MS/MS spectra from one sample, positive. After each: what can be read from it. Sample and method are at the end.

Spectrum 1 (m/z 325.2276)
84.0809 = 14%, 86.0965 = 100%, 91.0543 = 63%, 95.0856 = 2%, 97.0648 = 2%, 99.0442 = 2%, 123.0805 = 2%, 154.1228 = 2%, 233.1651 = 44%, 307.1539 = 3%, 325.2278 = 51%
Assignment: Level 2: Denatonium | C21H29N2O | [M]+ | CC[N+](CC)(CC(=O)Nc1c(C)cccc1C)Cc1ccccc1. Compound class: Carboxylic acids and derivatives. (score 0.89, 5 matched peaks). Retention 6.6 min.

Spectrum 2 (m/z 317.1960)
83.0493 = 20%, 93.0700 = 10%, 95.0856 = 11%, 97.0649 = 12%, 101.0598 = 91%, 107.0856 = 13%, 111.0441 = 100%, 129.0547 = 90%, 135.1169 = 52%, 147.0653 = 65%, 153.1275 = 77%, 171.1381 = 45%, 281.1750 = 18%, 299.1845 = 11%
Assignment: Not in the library, but it fragments like 3-hydroxydecanoyl glutamic acid (CCCCCCCC(O)CC(=O)NC(CCC(=O)O)C(=O)O) offset by -0.9952 = +CH -N. Likely C16H28O6, observed as [M+H]+. Treat the relationship as a lead only. Retention 8.6 min.

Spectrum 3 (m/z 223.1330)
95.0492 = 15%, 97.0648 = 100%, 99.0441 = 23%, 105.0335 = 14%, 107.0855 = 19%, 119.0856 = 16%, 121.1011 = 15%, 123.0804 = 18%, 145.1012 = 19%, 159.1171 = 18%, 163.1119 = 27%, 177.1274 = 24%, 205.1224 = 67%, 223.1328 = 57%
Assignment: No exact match. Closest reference: 1,2-Dihydro-alpha-santonin, CC1=C2C3OC(=O)C(C)C3CCC2(C)CCC1=O ([M+H]+ 249.1485), shifted by -26.0157 (-C2H2). Likely C13H18O3, observed as [M+H]+. The scaffold is a hypothesis. Retention 6.9 min.

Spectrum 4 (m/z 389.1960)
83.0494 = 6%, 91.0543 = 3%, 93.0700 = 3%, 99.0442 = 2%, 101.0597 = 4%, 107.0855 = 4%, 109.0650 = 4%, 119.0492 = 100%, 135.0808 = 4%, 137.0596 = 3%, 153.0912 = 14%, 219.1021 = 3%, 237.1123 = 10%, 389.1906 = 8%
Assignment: Ion formula C22H29O6+; adduct and structure open. Likely class: Benzene and substituted derivatives. Confidence 0.98. Retention 9.2 min.

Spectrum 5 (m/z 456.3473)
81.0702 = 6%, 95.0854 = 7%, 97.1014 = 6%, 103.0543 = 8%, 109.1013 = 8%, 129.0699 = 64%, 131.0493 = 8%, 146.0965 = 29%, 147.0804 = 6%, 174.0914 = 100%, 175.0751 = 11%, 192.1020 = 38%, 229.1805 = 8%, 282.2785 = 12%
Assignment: Ion formula C29H46NO3+; adduct and structure open. Confidence 0.98. Retention 11.4 min.

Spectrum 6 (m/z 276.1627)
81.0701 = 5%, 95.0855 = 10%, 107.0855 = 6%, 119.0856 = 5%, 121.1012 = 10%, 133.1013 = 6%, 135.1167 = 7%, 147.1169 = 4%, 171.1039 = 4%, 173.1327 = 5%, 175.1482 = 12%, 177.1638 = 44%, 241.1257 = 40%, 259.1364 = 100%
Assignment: Ion formula C13H26NO3S+; adduct and structure open. Confidence 1.00. Retention 7.7 min.

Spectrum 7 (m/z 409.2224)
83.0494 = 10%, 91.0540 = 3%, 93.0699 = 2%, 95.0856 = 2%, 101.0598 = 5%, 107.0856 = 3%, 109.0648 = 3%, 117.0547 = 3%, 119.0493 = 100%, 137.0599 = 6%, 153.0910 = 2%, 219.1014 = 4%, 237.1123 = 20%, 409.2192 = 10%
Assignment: C22H33O7+; most likely C22H32O7 as [M+H]+. No structure assigned. Likely class: Benzene and substituted derivatives. Confidence 0.72. Retention 9.4 min.

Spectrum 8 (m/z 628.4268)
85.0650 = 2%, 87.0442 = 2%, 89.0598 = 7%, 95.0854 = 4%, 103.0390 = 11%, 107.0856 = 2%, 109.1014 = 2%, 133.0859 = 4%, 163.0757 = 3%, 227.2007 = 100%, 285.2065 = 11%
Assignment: C30H62NO12+; most likely C30H58O12 as [M+NH4]+. No structure assigned. Likely class: Carboxylic acids and derivatives. Confidence 0.94. Retention 10.6 min.
Candidates for C30H58O12 [M+NH4]+, with the chance of each: 0.45 CCCCCCCCCCCC(=O)OCCOCCOCCOCCOCCOCCOCCOCCOCC(=O)O; 0.06 CCCCCCCCCCCC(=O)OCCOC(=O)COCCOCCOCCOCCOCCOCCOCCO (in silico); 0.49 something else

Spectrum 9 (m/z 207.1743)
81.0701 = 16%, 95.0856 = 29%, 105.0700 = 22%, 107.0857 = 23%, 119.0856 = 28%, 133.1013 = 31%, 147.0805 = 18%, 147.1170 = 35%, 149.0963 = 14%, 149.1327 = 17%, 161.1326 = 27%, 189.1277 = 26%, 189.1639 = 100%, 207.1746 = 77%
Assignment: Ion formula C14H23O+; adduct and structure open. Confidence 1.00. Retention 8.3 min.

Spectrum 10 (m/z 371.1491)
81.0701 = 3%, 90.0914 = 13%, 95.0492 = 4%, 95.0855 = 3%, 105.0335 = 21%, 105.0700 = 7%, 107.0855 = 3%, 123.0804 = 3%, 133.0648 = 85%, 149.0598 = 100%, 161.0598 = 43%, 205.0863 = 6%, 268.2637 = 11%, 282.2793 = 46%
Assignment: Ion formula C21H23O6+; adduct and structure open. Confidence 0.95. Retention 9.9 min.

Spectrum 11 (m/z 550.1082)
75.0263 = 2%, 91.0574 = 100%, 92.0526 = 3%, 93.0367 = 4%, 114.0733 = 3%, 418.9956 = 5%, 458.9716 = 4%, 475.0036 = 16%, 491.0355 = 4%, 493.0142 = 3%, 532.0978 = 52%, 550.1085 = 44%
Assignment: Formula only (level 4): C17H18F3N9O7S, [M+H]+. Retention 9.9 min.

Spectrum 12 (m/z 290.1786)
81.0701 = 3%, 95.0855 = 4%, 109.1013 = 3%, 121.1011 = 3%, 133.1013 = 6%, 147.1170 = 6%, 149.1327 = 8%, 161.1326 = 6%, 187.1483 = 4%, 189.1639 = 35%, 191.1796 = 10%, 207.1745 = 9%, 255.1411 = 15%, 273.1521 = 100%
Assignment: C14H28NO3S+; most likely C14H24O3S as [M+NH4]+. No structure assigned. Confidence 0.97. Retention 8.5 min.

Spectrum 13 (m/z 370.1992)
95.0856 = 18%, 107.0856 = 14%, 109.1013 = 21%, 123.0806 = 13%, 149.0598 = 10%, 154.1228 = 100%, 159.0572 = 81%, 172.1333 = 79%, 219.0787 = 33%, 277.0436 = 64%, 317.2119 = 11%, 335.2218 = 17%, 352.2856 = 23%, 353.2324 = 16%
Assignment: Ion formula C20H29NNaO4+; adduct and structure open. This ion alone may not settle the call. Confidence 0.95. Retention 9.2 min.

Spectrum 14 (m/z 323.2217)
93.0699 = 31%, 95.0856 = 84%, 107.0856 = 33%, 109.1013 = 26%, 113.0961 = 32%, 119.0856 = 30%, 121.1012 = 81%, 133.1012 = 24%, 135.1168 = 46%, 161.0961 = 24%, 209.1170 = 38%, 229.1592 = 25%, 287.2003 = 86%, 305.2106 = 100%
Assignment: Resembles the [M+H-2H2O]+ spectrum of FA 18:2;O3 (m/z 293.2111); the precursor differs by +CH2O. Ion formula C19H31O4+. The link is tentative. Retention 8.3 min.

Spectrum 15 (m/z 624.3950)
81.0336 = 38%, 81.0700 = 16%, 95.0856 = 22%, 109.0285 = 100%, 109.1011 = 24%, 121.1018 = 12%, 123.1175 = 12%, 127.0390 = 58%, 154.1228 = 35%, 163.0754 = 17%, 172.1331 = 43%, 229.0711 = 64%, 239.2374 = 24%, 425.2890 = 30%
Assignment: Ion formula C30H58NO12+; adduct and structure open. Likely class: Saccharolipids. Confidence 1.00. Retention 11.1 min.

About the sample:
Source given for the study: environmental samples
Instrument: Q Exactive
Study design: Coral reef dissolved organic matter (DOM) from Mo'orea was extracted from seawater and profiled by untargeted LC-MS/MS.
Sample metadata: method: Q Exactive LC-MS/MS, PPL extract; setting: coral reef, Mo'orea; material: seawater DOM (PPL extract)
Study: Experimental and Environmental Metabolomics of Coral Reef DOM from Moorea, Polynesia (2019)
